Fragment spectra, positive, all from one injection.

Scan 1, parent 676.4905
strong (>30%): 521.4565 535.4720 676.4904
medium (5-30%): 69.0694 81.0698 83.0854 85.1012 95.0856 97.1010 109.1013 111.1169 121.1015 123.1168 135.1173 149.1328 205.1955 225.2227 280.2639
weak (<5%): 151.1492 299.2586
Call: [M+H]+ of PE 31:1, C36H70NO8P (rule-based lipid annotation). Sum composition; the individual chains are not resolved. Retention 23.7 min.
Annotated peaks: m/z 69.0694 C5H9+; m/z 81.0698 C6H9+; m/z 83.0854 C6H11+; m/z 85.1012 C6H13+; m/z 95.0856 C7H11+; m/z 97.1010 C7H13+; m/z 109.1013 C8H13+; m/z 111.1169 C8H15+; m/z 121.1015 C9H13+; m/z 123.1168 C9H15+; m/z 135.1173 C10H15+; m/z 149.1328 C11H17+; m/z 205.1955 C15H25+; m/z 280.2639 C18H34NO+; m/z 299.2586 C18H35O3+; m/z 521.4565 C33H61O4+; m/z 535.4720 C34H63O4+; m/z 676.4904 C36H71NO8P+ precursor

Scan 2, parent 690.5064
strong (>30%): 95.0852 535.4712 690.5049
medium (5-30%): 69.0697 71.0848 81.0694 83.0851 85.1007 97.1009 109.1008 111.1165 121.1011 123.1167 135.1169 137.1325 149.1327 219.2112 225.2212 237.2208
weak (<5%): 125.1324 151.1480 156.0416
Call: Composition C37H73NO8P+; not identified further. Likely class: Glycerophospholipids. Retention 23.9 min.
Annotated peaks: m/z 69.0697 C5H9+; m/z 71.0848 C5H11+; m/z 81.0694 C6H9+; m/z 83.0851 C6H11+; m/z 85.1007 C6H13+; m/z 95.0852 C7H11+; m/z 97.1009 C7H13+; m/z 109.1008 C8H13+; m/z 111.1165 C8H15+; m/z 121.1011 C9H13+; m/z 123.1167 C9H15+; m/z 135.1169 C10H15+; m/z 137.1325 C10H17+; m/z 149.1327 C11H17+; m/z 151.1480 C11H19+; m/z 156.0416 C3H11NO4P+; m/z 219.2112 C16H27+; m/z 225.2212 C15H29O+; m/z 237.2208 C16H29O+; m/z 535.4712 C34H63O4+; m/z 690.5049 C37H73NO8P+ precursor

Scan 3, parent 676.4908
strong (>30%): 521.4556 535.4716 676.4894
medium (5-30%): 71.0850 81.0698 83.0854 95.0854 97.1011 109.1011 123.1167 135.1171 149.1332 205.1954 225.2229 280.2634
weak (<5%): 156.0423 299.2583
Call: Lipid: PE 31:1 (C36H70NO8P, [M+H]+). Retention 23.9 min.
Annotated peaks: m/z 71.0850 C5H11+; m/z 81.0698 C6H9+; m/z 83.0854 C6H11+; m/z 95.0854 C7H11+; m/z 97.1011 C7H13+; m/z 109.1011 C8H13+; m/z 123.1167 C9H15+; m/z 135.1171 C10H15+; m/z 149.1332 C11H17+; m/z 156.0423 C3H11NO4P+; m/z 205.1954 C15H25+; m/z 280.2634 C18H34NO+; m/z 299.2583 C18H35O3+; m/z 521.4556 C33H61O4+; m/z 535.4716 C34H63O4+; m/z 676.4894 C36H71NO8P+ precursor

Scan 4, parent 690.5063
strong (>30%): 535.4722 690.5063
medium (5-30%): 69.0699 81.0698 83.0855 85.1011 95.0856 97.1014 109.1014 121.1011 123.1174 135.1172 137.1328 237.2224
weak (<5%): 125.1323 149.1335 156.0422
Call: Composition C37H73NO8P+; not identified further. Likely class: Glycerophospholipids. Retention 23.9 min.
Annotated peaks: m/z 69.0699 C5H9+; m/z 81.0698 C6H9+; m/z 83.0855 C6H11+; m/z 85.1011 C6H13+; m/z 95.0856 C7H11+; m/z 97.1014 C7H13+; m/z 109.1014 C8H13+; m/z 121.1011 C9H13+; m/z 123.1174 C9H15+; m/z 135.1172 C10H15+; m/z 137.1328 C10H17+; m/z 237.2224 C16H29O+; m/z 535.4722 C34H63O4+; m/z 690.5063 C37H73NO8P+ precursor

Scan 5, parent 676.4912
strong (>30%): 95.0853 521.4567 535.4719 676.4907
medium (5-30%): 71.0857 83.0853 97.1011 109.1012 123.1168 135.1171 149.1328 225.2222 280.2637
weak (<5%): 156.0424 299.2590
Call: Lipid: PE 31:1 (C36H70NO8P, [M+H]+). Retention 23.9 min.
Annotated peaks: m/z 71.0857 C5H11+; m/z 83.0853 C6H11+; m/z 95.0853 C7H11+; m/z 97.1011 C7H13+; m/z 109.1012 C8H13+; m/z 123.1168 C9H15+; m/z 135.1171 C10H15+; m/z 149.1328 C11H17+; m/z 156.0424 C3H11NO4P+; m/z 225.2222 C15H29O+; m/z 280.2637 C18H34NO+; m/z 299.2590 C18H35O3+; m/z 521.4567 C33H61O4+; m/z 535.4719 C34H63O4+; m/z 676.4907 C36H71NO8P+ precursor

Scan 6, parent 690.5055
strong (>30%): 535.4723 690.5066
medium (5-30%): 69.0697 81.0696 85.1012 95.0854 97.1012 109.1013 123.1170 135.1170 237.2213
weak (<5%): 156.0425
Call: Composition C37H73NO8P+; not identified further. Likely class: Glycerophospholipids. Retention 24.0 min.
Annotated peaks: m/z 69.0697 C5H9+; m/z 81.0696 C6H9+; m/z 85.1012 C6H13+; m/z 95.0854 C7H11+; m/z 97.1012 C7H13+; m/z 109.1013 C8H13+; m/z 123.1170 C9H15+; m/z 135.1170 C10H15+; m/z 156.0425 C3H11NO4P+; m/z 237.2213 C16H29O+; m/z 535.4723 C34H63O4+; m/z 690.5066 C37H73NO8P+ precursor

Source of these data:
Sample origin: Tenacibaculum
MS platform: impact II
Study design: Bacteria isolated from Scleractinia corals were cultured on agar or in broth and extracted, either wet or lyophilized. Extracts were tested for activity against pathogenic Vibrio, relevant to Stony Coral Tissue Loss Disease. Media, solvent and LC-MS blanks are included.
Sample: strain: Cn-5-34; medium: agar; extract: Wet
Data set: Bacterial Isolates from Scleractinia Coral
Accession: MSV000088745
